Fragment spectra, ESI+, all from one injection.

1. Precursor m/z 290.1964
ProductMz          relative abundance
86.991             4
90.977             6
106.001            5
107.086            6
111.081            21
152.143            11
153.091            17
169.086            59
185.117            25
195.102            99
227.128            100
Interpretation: Ion C14H28NO5+, likely [M+NH4]+ of C14H24O5; structure open. Elutes at 3.0 min.
Assigned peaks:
- m/z 227.128 C12H19O4+ loss of C2H9NO
- m/z 195.102 C11H15O3+ loss of C3H13NO2
- m/z 185.117 C10H17O3+
- m/z 153.091 C9H13O2+
- m/z 152.143 C10H18N+
- m/z 111.081 C7H11O+
- m/z 107.086 C8H11+

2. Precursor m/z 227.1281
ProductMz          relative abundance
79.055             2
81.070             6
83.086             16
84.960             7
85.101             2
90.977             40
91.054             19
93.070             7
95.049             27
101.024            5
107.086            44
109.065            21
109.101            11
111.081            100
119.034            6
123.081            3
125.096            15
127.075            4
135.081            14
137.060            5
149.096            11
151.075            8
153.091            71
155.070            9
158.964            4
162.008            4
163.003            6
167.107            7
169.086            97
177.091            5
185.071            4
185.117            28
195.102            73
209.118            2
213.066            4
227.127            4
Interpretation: Composition C12H19O4+; not identified further. Likely class: Keto acids and derivatives. Elutes at 3.0 min.
Assigned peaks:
- m/z 227.127 C12H19O4+ precursor
- m/z 195.102 C11H15O3+ loss of CH4O
- m/z 185.117 C10H17O3+ loss of C2H2O
- m/z 177.091 C11H13O2+ loss of CH6O2
- m/z 169.086 C9H13O3+ loss of C3H6O
- m/z 167.107 C10H15O2+ loss of C2H4O2
- m/z 155.070 C8H11O3+ loss of C4H8O
- m/z 153.091 C9H13O2+ loss of C3H6O2
- m/z 151.075 C9H11O2+ loss of C3H8O2
- m/z 149.096 C10H13O+ loss of C2H6O3
- m/z 137.060 C8H9O2+ loss of C4H10O2
- m/z 135.081 C9H11O+ loss of C3H8O3
- m/z 125.096 C8H13O+
- m/z 119.034 C4H7O4+
- m/z 111.081 C7H11O+
- m/z 109.101 C8H13+
- m/z 109.065 C7H9O+
- m/z 107.086 C8H11+
- m/z 101.024 C4H5O3+
- m/z 95.049 C6H7O+
- m/z 93.070 C7H9+
- m/z 91.054 C7H7+
- m/z 83.086 C6H11+
- m/z 81.070 C6H9+

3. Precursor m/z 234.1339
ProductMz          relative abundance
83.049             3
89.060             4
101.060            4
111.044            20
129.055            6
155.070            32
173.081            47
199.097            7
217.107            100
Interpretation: Composition C10H20NO5+; not identified further. Elutes at 2.6 min.
Assigned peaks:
- m/z 217.107 C10H17O5+ loss of NH3
- m/z 199.097 C10H15O4+ loss of H2O + NH3
- m/z 173.081 C8H13O4+ loss of C2H7NO
- m/z 155.070 C8H11O3+ loss of C2H9NO2
- m/z 129.055 C6H9O3+
- m/z 111.044 C6H7O2+

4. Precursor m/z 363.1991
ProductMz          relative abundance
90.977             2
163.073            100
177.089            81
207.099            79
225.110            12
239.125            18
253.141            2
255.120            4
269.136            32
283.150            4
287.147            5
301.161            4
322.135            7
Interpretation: Ion C13H27N6O6+, likely [M+H]+ of C13H26N6O6; structure open. Likely class: Organonitrogen compounds. Elutes at 2.8 min.
Assigned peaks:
- m/z 287.147 C10H19N6O4+ loss of C3H8O2
- m/z 269.136 C10H17N6O3+ loss of C3H10O3
- m/z 177.089 C7H9N6+
- m/z 163.073 C6H7N6+
Possible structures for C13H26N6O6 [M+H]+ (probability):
- COCN(CO)c1nc(N(CO)COC)nc(N(COC)COC)n1 46%
- COCN(COC)c1nc(N(CO)CO)nc(N(COC)COC)n1 23%
- something else 31%

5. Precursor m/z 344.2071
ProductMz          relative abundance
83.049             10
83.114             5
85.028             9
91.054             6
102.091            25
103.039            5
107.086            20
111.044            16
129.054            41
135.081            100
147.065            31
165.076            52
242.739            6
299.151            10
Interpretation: Tentative composition C17H30NO6+. Elutes at 2.8 min.
Assigned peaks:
- m/z 165.076 C6H13O5+
- m/z 147.065 C6H11O4+
- m/z 135.081 C9H11O+
- m/z 129.054 C6H9O3+
- m/z 111.044 C6H7O2+
- m/z 107.086 C8H11+
- m/z 103.039 C4H7O3+
- m/z 91.054 C7H7+
- m/z 85.028 C4H5O2+
- m/z 83.049 C5H7O+

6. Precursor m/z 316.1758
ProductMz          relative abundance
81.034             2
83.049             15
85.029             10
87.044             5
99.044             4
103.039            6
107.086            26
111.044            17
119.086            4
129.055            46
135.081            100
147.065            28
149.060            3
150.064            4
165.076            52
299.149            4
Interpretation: Composition C15H26NO6+; not identified further. Elutes at 2.8 min.
Assigned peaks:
- m/z 165.076 C6H13O5+
- m/z 147.065 C6H11O4+
- m/z 135.081 C9H11O+
- m/z 129.055 C6H9O3+
- m/z 111.044 C6H7O2+
- m/z 107.086 C8H11+
- m/z 103.039 C4H7O3+
- m/z 99.044 C5H7O2+
- m/z 87.044 C4H7O2+
- m/z 85.029 C4H5O2+
- m/z 83.049 C5H7O+

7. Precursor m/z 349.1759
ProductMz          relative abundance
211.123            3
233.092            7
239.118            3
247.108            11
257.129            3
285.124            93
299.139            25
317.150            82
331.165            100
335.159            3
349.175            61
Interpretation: Ion C18H25N2O5+, likely [M+H]+ of C18H24N2O5; structure open. Elutes at 3.0 min.
Assigned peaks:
- m/z 349.175 C18H25N2O5+ precursor
- m/z 331.165 C18H23N2O4+ loss of H2O
- m/z 317.150 C17H21N2O4+ loss of CH4O
- m/z 299.139 C17H19N2O3+ loss of CH6O2
- m/z 285.124 C16H17N2O3+ loss of C2H8O2
- m/z 247.108 C13H15N2O3+
- m/z 233.092 C12H13N2O3+

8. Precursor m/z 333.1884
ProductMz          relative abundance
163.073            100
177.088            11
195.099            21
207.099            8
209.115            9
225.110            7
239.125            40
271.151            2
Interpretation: Ion C12H25N6O5+, likely [M+H]+ of C12H24N6O5; structure open. Elutes at 2.7 min.
Assigned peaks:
- m/z 239.125 C9H15N6O2+ loss of C3H10O3
- m/z 177.088 C7H9N6+
- m/z 163.073 C6H7N6+
Possible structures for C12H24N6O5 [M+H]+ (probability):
- COCN(COC)c1nc(NCO)nc(N(COC)COC)n1 47%
- COCNc1nc(N(CO)COC)nc(N(COC)COC)n1 30%
- something else 23%

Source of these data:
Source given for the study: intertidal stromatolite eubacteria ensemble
MS platform: Q Exactive
Preparation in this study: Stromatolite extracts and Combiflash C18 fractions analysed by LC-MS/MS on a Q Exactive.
Sample metadata: setting: intertidal pool
Study: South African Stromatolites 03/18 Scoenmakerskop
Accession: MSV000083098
